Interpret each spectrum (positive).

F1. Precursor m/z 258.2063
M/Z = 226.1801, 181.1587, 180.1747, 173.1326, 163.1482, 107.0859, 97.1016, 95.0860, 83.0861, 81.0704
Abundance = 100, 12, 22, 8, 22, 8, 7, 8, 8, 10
ion = C13H24NO2+ (loss of CH4O), C12H21O+ (loss of C2H7NO2), C12H22N+ (loss of C2H6O3), C13H17+ (loss of CH11NO3), C12H19+ (loss of C2H9NO3), C8H11+, C7H13+, C7H11+, C6H11+, C6H9+
Assignment: C14H28NO3+; most likely C14H27NO3 as [M+H]+. No structure assigned. Estimated probability 0.99. Observed at 8.9 min.
Structure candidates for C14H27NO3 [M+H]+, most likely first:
- 9% COC(=O)CCCCCCCCCCCC(N)=O (in silico)
- 3% 14-amino-14-oxotetradecanoic acid, NC(=O)CCCCCCCCCCCCC(=O)O (in silico)
- 88% not listed

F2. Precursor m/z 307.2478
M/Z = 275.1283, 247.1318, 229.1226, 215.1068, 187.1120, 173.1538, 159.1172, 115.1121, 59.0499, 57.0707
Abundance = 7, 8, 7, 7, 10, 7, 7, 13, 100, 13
ion = -, -, -, -, -, C10H21O2+, C12H15+, C7H15O+, C3H7O+, C4H9+
Assignment: C16H35O5+; most likely C16H34O5 as [M+H]+. No structure assigned. Likely class: Organooxygen compounds. Estimated probability 0.96. Observed at 8.9 min.
Structure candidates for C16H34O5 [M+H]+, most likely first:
- 22% 3-[3-[3-(3-butoxypropoxy)propoxy]propoxy]propan-1-ol, CCCCOCCCOCCCOCCCOCCCO
- 14% CCCCOCC(C)OCC(C)OCC(C)OCC(C)O
- 64% not listed

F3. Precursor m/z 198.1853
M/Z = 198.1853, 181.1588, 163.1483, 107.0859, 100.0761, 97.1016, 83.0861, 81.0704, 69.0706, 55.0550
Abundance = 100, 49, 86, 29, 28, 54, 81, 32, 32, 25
ion = precursor, C12H21O+ (loss of NH3), C12H19+ (loss of H2O + NH3), C8H11+ (loss of C4H13NO), C5H10NO+ (loss of C7H14), C7H13+, C6H11+, C6H9+, C5H9+, C4H7+
Assignment: Ion formula C12H24NO+; adduct and structure open. Estimated probability 1.00. Observed at 8.9 min.

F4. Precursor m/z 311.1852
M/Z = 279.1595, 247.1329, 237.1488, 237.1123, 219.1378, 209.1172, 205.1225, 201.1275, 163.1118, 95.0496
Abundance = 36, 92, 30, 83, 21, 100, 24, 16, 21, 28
ion = C16H23O4+ (loss of CH4O), C15H19O3+ (loss of C2H8O2), C14H21O3+ (loss of C3H6O2), C13H17O4+ (loss of C4H10O), C14H19O2+ (loss of C3H8O3), C12H17O3+, C13H17O2+, C14H17O+, C11H15O+, C6H7O+
Assignment: Ion formula C17H27O5+; adduct and structure open. Estimated probability 1.00. Observed at 8.9 min.

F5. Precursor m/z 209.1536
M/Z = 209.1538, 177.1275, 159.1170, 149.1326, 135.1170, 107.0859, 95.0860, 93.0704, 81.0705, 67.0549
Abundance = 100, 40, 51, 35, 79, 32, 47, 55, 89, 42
ion = precursor, C12H17O+ (loss of CH4O), C12H15+ (loss of CH6O2), C11H17+ (loss of C2H4O2), C10H15+ (loss of C3H6O2), C8H11+, C7H11+, C7H9+, C6H9+, C5H7+
Assignment: Ion formula C13H21O2+; adduct and structure open. Estimated probability 1.00. Observed at 8.9 min.

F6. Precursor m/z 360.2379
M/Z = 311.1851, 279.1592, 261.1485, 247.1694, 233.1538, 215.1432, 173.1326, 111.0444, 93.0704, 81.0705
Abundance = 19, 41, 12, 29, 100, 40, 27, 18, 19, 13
ion = -, C16H23O4+ (loss of C2H11NO2), C16H21O3+ (loss of C2H13NO3), C16H23O2+, C15H21O2+, C15H19O+, C13H17+, C6H7O2+, C7H9+, C6H9+
Assignment: C18H34NO6+; most likely C18H30O6 as [M+NH4]+. No structure assigned. Estimated probability 0.99. Observed at 8.9 min.

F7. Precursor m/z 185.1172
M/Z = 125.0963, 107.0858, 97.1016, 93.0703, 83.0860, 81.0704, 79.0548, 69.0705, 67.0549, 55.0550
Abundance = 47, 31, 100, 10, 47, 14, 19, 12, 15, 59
ion = C8H13O+ (loss of C2H4O2), C8H11+ (loss of C2H6O3), C7H13+ (loss of C3H4O3), C7H9+ (loss of C3H8O3), C6H11+, C6H9+, C6H7+, C5H9+, C5H7+, C4H7+
Assignment: Ion formula C10H17O3+; adduct and structure open. Estimated probability 1.00. Observed at 8.9 min.

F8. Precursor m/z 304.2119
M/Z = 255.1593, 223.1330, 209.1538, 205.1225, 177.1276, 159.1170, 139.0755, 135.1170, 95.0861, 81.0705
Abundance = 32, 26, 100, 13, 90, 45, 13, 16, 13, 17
ion = C14H23O4+ (loss of CH7NO), C13H19O3+ (loss of C2H11NO2), C13H21O2+ (loss of C2H9NO3), C13H17O2+ (loss of C2H13NO3), C12H17O+, C12H15+, C8H11O2+, C10H15+, C7H11+, C6H9+
Assignment: Ion formula C15H30NO5+; adduct and structure open. Estimated probability 1.00. Observed at 9.0 min.

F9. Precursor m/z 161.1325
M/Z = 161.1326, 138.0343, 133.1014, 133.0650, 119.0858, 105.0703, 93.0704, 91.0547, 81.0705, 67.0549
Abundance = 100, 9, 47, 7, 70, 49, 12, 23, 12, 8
ion = precursor, -, C10H13+ (loss of C2H4), -, C9H11+ (loss of C3H6), C8H9+ (loss of C4H8), C7H9+ (loss of C5H8), C7H7+ (loss of C5H10), C6H9+ (loss of C6H8), C5H7+ (loss of C7H10)
Assignment: Ion formula C12H17+; adduct and structure open. Estimated probability 0.99. Observed at 9.0 min.

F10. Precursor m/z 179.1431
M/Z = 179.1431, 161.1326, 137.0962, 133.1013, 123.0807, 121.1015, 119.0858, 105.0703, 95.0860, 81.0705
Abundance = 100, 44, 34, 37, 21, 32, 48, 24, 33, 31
ion = precursor, C12H17+ (loss of H2O), C9H13O+ (loss of C3H6), C10H13+ (loss of C2H6O), C8H11O+ (loss of C4H8), C9H13+ (loss of C3H6O), C9H11+ (loss of C3H8O), C8H9+ (loss of C4H10O), C7H11+ (loss of C5H8O), C6H9+ (loss of C6H10O)
Assignment: Ion formula C12H19O+; adduct and structure open. Estimated probability 1.00. Observed at 9.0 min.

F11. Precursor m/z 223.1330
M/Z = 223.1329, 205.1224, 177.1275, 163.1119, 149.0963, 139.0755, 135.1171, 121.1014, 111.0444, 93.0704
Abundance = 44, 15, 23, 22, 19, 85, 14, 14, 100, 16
ion = precursor, C13H17O2+ (loss of H2O), C12H17O+ (loss of CH2O2), C11H15O+ (loss of C2H4O2), C10H13O+ (loss of C3H6O2), C8H11O2+ (loss of C5H8O), C10H15+ (loss of C3H4O3), C9H13+, C6H7O2+, C7H9+
Assignment: Ion formula C13H19O3+; adduct and structure open. Estimated probability 1.00. Co-elutes with F8, which gives this ion as a fragment: possibly formed in the source. Observed at 9.0 min.

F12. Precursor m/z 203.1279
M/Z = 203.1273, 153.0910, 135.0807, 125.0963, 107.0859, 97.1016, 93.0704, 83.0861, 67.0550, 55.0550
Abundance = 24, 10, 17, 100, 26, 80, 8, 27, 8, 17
ion = precursor, C9H13O2+ (loss of CH6O2), C9H11O+ (loss of CH8O3), C8H13O+ (loss of C2H6O3), C8H11+ (loss of C2H8O4), C7H13+, C7H9+, C6H11+, C5H7+, C4H7+
Assignment: Ion formula C10H19O4+; adduct and structure open. May be an in-source fragment. Estimated probability 1.00. Observed at 9.0 min.

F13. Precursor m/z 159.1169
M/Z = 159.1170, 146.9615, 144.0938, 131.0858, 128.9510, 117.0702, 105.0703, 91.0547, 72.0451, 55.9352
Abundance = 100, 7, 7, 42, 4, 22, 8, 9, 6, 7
ion = precursor, -, C11H12+•, C10H11+ (loss of C2H4), -, C9H9+ (loss of C3H6), C8H9+ (loss of C4H6), C7H7+ (loss of C5H8), -, -
Assignment: Ion formula C12H15+; adduct and structure open. Estimated probability 1.00. Observed at 9.0 min.

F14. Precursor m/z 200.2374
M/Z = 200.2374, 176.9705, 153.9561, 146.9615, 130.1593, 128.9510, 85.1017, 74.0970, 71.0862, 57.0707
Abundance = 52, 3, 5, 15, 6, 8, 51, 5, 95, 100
ion = precursor, -, -, -, C8H20N+ (loss of C5H10), -, C6H13+, C4H12N+, C5H11+, C4H9+
Assignment: Ion formula C13H30N+; adduct and structure open. Estimated probability 1.00. Observed at 9.1 min.

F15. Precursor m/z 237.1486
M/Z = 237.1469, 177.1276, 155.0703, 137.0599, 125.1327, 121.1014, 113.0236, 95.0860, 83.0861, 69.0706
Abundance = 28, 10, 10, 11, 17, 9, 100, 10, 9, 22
ion = precursor, C12H17O+ (loss of C2H4O2), C8H11O3+ (loss of C6H10), C8H9O2+, C9H17+, C9H13+, C5H5O3+, C7H11+, C6H11+, C5H9+
Assignment: Ion formula C14H21O3+; adduct and structure open. Estimated probability 1.00. Observed at 9.1 min.

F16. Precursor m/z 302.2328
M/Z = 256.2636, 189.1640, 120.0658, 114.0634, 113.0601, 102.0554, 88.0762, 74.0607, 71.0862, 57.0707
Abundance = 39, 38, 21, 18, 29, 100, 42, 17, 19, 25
ion = -, C14H21+, C4H10NO3+, -, C6H9O2+, C4H8NO2+, C4H10NO+, C3H8NO+, C5H11+, C4H9+
Assignment: Ion formula C16H32NO4+; adduct and structure open. Estimated probability 0.98. Observed at 9.1 min.

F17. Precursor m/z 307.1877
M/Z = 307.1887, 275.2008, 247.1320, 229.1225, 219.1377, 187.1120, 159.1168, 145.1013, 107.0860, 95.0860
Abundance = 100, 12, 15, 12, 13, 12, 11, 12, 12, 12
ion = precursor, -, C13H20NaO3+ (loss of C3H8O), -, C14H19O2+ (loss of C2H9NaO2), C13H15O+, C12H15+, C11H13+, C8H11+, C7H11+
Assignment: Ion formula C16H28NaO4+; adduct and structure open. This ion alone may not settle the call. Estimated probability 0.96. Observed at 9.1 min.

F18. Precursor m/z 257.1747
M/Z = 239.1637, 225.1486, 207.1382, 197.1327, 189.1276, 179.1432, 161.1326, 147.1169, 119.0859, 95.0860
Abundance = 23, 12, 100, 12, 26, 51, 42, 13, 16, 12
ion = -, C13H21O3+ (loss of CH4O), C13H19O2+ (loss of CH6O2), -, C13H17O+ (loss of CH8O3), C12H19O+ (loss of C2H6O3), C12H17+ (loss of C2H8O4), C11H15+, C9H11+, C7H11+
Assignment: C14H25O4+; most likely C14H24O4 as [M+H]+. No structure assigned. Estimated probability 0.95. Observed at 9.1 min.

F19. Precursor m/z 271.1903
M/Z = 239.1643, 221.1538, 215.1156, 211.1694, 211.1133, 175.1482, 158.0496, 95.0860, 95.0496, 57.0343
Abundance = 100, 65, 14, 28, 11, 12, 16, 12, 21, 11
ion = C14H23O3+ (loss of CH4O), C14H21O2+ (loss of CH6O2), -, C13H23O2+ (loss of C2H4O2), -, C13H19+ (loss of C2H8O4), -, C7H11+, C6H7O+, C3H5O+
Assignment: C15H27O4+; most likely C15H26O4 as [M+H]+. No structure assigned. Estimated probability 0.96. Observed at 9.1 min.

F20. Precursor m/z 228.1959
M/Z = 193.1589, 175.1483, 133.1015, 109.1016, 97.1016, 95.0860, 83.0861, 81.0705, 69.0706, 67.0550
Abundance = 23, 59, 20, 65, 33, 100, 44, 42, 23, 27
ion = C13H21O+ (loss of H2O + NH3), C13H19+ (loss of 2 H2O + NH3), C10H13+ (loss of C3H13NO2), C8H13+, C7H13+, C7H11+, C6H11+, C6H9+, C5H9+, C5H7+
Assignment: Ion formula C13H26NO2+; adduct and structure open. Likely class: Fatty Acyls. Estimated probability 1.00. Observed at 9.1 min.

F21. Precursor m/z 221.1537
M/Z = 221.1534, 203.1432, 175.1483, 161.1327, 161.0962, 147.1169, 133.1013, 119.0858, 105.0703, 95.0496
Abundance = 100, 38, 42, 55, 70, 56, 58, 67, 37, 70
ion = precursor, C14H19O+ (loss of H2O), C13H19+ (loss of CH2O2), C12H17+ (loss of C2H4O2), C11H13O+ (loss of C3H8O), C11H15+ (loss of C3H6O2), C10H13+ (loss of C4H8O2), C9H11+, C8H9+, C6H7O+
Assignment: Ion formula C14H21O2+; adduct and structure open. Estimated probability 1.00. Observed at 9.1 min.

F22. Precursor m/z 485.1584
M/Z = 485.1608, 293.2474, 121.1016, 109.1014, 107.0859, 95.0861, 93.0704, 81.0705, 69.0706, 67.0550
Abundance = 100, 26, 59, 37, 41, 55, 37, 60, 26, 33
ion = precursor, -, C9H13+, C8H13+, C8H11+, C7H11+, C7H9+, C6H9+, C5H9+, C5H7+
Assignment: Level 3: related to the [M+K]+ ion of syringaresinol, COc1cc(C2OCC3C(c4cc(OC)c(O)c(OC)c4)OCC23)cc(OC)c1O, with +C2H4 (+28.0313 Da). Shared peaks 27, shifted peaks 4. Likely C24H30O8, observed as [M+K]+. The link is tentative. Observed at 9.2 min.

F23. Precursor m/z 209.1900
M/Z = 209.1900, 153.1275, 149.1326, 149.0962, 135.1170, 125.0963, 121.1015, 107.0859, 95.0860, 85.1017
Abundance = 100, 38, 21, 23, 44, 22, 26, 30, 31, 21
ion = precursor, C10H17O+ (loss of C4H8), C11H17+ (loss of C3H8O), -, C10H15+ (loss of C4H10O), C8H13O+ (loss of C6H12), C9H13+ (loss of C5H12O), C8H11+, C7H11+, C6H13+
Assignment: Ion formula C14H25O+; adduct and structure open. Estimated probability 1.00. Observed at 9.2 min.

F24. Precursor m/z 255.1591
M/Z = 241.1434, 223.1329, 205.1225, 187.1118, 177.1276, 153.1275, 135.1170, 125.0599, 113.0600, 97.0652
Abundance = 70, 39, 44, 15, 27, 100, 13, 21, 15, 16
ion = C13H21O4+ (loss of CH2), C13H19O3+ (loss of CH4O), C13H17O2+ (loss of CH6O2), C13H15O+ (loss of CH8O3), C12H17O+ (loss of C2H6O3), C10H17O+, C10H15+, C7H9O2+, C6H9O2+, C6H9O+
Assignment: Ion formula C14H23O4+; adduct and structure open. Estimated probability 1.00. Observed at 9.2 min.

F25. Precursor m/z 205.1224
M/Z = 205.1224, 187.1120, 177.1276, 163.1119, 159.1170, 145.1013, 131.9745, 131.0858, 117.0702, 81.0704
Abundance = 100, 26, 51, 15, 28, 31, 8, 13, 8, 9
ion = precursor, C13H15O+ (loss of H2O), C12H17O+ (loss of CO), C11H15O+ (loss of C2H2O), C12H15+ (loss of CH2O2), C11H13+ (loss of C2H4O2), -, C10H11+ (loss of C3H6O2), C9H9+ (loss of C4H8O2), C6H9+
Assignment: Ion formula C13H17O2+; adduct and structure open. Estimated probability 1.00. Observed at 9.2 min.

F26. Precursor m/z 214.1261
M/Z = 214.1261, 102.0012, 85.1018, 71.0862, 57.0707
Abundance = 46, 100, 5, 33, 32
ion = precursor, C3H4NOS+, C6H13+ from *CCCCCC, C5H11+ from *CCCCC, C4H9+ from *CCCC
Assignment: Best structure, with high confidence: Octhilinone, CCCCCCCCn1sccc1=O (C11H19NOS, [M+H]+). Estimated probability 0.97. Observed at 9.2 min.
Structure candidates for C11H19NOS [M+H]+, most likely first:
- 97% Octhilinone, CCCCCCCCn1sccc1=O
- 3% not listed

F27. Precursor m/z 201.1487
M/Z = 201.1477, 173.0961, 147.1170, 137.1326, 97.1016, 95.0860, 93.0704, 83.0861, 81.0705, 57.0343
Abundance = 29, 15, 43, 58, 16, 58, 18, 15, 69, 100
ion = precursor, -, C11H15+ (loss of 3 H2O), C10H17+ (loss of CH2O2 + H2O), C7H13+, C7H11+, C7H9+, C6H11+, C6H9+, C3H5O+
Assignment: C11H21O3+; most likely C11H20O3 as [M+H]+. No structure assigned. Estimated probability 0.99. Observed at 9.2 min.
Structure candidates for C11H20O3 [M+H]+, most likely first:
- 18% 8-propionyl caprylic acid, CCC(=O)CCCCCCCC(=O)O
- 82% not listed

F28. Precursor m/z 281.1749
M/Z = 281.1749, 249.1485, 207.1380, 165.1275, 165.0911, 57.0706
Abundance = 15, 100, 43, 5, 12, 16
ion = precursor, C15H21O3+ (loss of CH4O), C13H19O2+ (loss of C3H6O2), C11H17O+, C10H13O2+, C4H9+
Assignment: Ion formula C16H25O4+; adduct and structure open. Estimated probability 1.00. Observed at 9.2 min.

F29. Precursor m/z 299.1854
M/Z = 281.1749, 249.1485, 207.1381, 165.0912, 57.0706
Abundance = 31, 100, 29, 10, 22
ion = C16H25O4+ (loss of H2O), C15H21O3+ (loss of CH6O2), C13H19O2+ (loss of C3H8O3), C10H13O2+, C4H9+
Assignment: C16H27O5+; most likely C16H26O5 as [M+H]+. No structure assigned. Estimated probability 0.97. Observed at 9.2 min.

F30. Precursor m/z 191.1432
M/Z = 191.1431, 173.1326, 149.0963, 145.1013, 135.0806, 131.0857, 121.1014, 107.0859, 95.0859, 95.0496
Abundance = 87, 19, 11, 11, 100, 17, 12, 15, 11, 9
ion = precursor, C13H17+ (loss of H2O), C10H13O+ (loss of C3H6), C11H13+ (loss of C2H6O), C9H11O+ (loss of C4H8), C10H11+ (loss of C3H8O), C9H13+ (loss of C4H6O), C8H11+ (loss of C5H8O), C7H11+ (loss of C6H8O), C6H7O+ (loss of C7H12)
Assignment: Ion formula C13H19O+; adduct and structure open. Estimated probability 1.00. Observed at 9.3 min.

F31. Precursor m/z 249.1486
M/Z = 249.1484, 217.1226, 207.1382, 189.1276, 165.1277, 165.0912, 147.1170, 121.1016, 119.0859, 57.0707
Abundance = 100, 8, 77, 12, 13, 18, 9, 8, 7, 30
ion = precursor, C14H17O2+ (loss of CH4O), C13H19O2+ (loss of C2H2O), C13H17O+ (loss of C2H4O2), C11H17O+ (loss of C4H4O2), C10H13O2+ (loss of C5H8O), C11H15+, C9H13+, C9H11+, C4H9+
Assignment: Ion formula C15H21O3+; adduct and structure open. Estimated probability 1.00. Observed at 9.3 min.

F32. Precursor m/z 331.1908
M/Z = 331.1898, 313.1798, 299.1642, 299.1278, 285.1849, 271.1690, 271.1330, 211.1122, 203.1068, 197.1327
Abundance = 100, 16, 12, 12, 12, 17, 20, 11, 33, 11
ion = precursor, -, C19H23O3+ (loss of CH4O), -, C19H25O2+ (loss of CH2O2), -, C17H19O3+ (loss of C3H8O), C15H15O+, C13H15O2+, C15H17+
Assignment: Ion formula C20H27O4+; adduct and structure open. Estimated probability 0.98. Observed at 9.3 min.

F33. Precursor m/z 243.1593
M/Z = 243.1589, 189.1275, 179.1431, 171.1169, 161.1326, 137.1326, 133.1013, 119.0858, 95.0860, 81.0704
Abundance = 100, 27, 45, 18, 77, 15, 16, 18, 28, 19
ion = precursor, C13H17O+ (loss of 3 H2O), C12H19O+ (loss of CH2O2 + H2O), C13H15+ (loss of H8O4), C12H17+ (loss of CH6O4), C10H17+, C10H13+, C9H11+, C7H11+, C6H9+
Assignment: Ion formula C13H23O4+; adduct and structure open. Likely class: Fatty Acyls. Estimated probability 1.00. Observed at 9.3 min.

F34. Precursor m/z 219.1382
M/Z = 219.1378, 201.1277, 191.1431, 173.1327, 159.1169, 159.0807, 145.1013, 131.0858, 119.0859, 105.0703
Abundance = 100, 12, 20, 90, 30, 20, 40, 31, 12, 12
ion = precursor, C14H17O+ (loss of H2O), C13H19O+ (loss of CO), C13H17+ (loss of CH2O2), C12H15+ (loss of C2H4O2), C11H11O+ (loss of C3H8O), C11H13+ (loss of C3H6O2), C10H11+ (loss of C4H8O2), C9H11+, C8H9+
Assignment: Ion formula C14H19O2+; adduct and structure open. Estimated probability 1.00. Observed at 9.3 min.

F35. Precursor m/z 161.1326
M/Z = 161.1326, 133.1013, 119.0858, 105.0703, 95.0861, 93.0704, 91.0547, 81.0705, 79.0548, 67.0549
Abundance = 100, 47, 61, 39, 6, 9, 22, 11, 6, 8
ion = precursor, C10H13+ (loss of C2H4), C9H11+ (loss of C3H6), C8H9+ (loss of C4H8), C7H11+ (loss of C5H6), C7H9+ (loss of C5H8), C7H7+ (loss of C5H10), C6H9+ (loss of C6H8), C6H7+ (loss of C6H10), C5H7+ (loss of C7H10)
Assignment: Ion formula C12H17+; adduct and structure open. Estimated probability 0.99. Observed at 9.3 min.

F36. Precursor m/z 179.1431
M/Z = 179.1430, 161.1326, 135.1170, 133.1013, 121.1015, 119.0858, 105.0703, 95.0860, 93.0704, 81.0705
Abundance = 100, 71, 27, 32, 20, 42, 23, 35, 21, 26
ion = precursor, C12H17+ (loss of H2O), C10H15+ (loss of C2H4O), C10H13+ (loss of C2H6O), C9H13+ (loss of C3H6O), C9H11+ (loss of C3H8O), C8H9+ (loss of C4H10O), C7H11+ (loss of C5H8O), C7H9+ (loss of C5H10O), C6H9+ (loss of C6H10O)
Assignment: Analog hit: 10-Hydroxydecanoic acid | O=C(O)CCCCCCCCCO | [M+H-2H2O]+ | delta +26.0157 | +C2H2. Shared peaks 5, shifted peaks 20. Ion formula C12H19O+. Likely change: C2H2 more (two carbons and a double bond). The formula is firmer than the structure. Possibly an in-source product of F33. Observed at 9.3 min.

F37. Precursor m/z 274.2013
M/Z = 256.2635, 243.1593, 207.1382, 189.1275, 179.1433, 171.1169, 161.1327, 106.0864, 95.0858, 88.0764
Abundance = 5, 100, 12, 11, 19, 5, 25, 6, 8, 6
ion = -, C13H23O4+ (loss of CH5N), C13H19O2+ (loss of CH9NO2), C13H17O+ (loss of CH11NO3), C12H19O+ (loss of C2H9NO3), C13H15+, C12H17+, -, C7H11+, -
Assignment: Ion formula C14H28NO4+; adduct and structure open. Estimated probability 1.00. Observed at 9.3 min.

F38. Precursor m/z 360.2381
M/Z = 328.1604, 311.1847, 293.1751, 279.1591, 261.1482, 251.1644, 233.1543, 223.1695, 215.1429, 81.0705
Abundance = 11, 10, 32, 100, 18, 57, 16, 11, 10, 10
ion = -, -, C17H25O4+ (loss of CH9NO2), C16H23O4+ (loss of C2H11NO2), -, C15H23O3+, C15H21O2+, C14H23O2+, C15H19O+, C6H9+
Assignment: C18H34NO6+; most likely C18H30O6 as [M+NH4]+. No structure assigned. Estimated probability 0.95. Observed at 9.4 min.

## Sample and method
Source given for the study: dissolved organic matter
Instrument: Q Exactive Plus
Study design: An interlaboratory study of dissolved organic matter (DOM) analysed by LC-MS/MS. Sample types appear to include a DOM extract (A), dilutions or mixtures with M (A5M, A15M, A45M), M alone, and a solid-phase extraction blank. Triplicate injections per sample.
Preparation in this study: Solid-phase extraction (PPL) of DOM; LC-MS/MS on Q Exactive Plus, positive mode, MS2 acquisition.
Material: dissolved organic matter, PPL extract
Data set: NIOZ data for DOM interlaboratory study
Keywords: NIOZ DOM interlaboratory study data
